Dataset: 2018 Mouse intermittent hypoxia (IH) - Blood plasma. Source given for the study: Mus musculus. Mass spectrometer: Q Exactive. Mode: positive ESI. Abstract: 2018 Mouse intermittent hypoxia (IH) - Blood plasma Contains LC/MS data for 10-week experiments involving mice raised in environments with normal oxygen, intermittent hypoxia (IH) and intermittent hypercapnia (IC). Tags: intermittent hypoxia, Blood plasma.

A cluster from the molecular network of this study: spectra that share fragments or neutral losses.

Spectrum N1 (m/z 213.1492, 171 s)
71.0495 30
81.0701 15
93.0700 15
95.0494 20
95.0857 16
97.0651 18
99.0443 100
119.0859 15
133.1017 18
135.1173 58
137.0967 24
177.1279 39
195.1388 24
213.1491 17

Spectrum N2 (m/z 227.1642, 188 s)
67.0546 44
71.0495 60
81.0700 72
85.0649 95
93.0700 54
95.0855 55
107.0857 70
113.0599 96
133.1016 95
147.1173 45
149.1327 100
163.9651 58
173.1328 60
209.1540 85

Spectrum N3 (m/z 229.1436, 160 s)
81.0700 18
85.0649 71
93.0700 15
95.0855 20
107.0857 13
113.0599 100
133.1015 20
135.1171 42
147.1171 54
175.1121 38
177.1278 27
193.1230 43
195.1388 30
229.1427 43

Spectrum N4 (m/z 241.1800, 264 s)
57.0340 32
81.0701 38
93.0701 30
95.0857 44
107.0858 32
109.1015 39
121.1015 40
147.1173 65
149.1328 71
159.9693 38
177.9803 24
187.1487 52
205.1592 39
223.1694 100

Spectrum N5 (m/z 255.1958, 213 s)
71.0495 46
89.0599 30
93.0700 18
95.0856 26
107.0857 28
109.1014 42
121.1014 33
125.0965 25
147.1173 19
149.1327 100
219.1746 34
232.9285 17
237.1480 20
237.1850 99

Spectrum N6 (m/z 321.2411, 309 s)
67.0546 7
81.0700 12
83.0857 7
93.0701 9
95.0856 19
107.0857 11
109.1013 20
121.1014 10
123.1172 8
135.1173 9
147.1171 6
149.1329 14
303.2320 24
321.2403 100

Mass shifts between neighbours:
N6 vs N4: delta m/z 80.0611, +C6H8
N6 vs N5: delta m/z 66.0453, +C5H6
N4 vs N2: delta m/z 14.0157, +CH2
N2 vs N1: delta m/z 14.0151, +CH2
N3 vs N2: delta m/z 1.9793, +O -CH2

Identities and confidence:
N6: [M+H]+ of C20H32O3. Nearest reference: FA 20:4;O; the fit is partial. (fatty acid)
N4: Ion formula C14H25O3+; adduct and structure open.
N5: Peaks explained: 237.1850 C15H25O2+, 219.1746 C15H23O+, 149.1327 C11H17+, 121.1014 C9H13+, 109.1014 C8H13+, 71.0495 C4H7O+. Ion formula C15H27O3+; adduct and structure open. Confidence 1.00.
N2: Ion formula C13H23O3+; adduct and structure open.
N1: Fragment formulas: 177.1279 C12H17O+, 135.1173 C10H15+, 99.0443 C5H7O2+, 71.0495 C4H7O+. Ion formula C12H21O3+; adduct and structure open. Confidence 1.00.
N3: Ion C12H21O4+, likely [M+H]+ of C12H20O4; structure open.
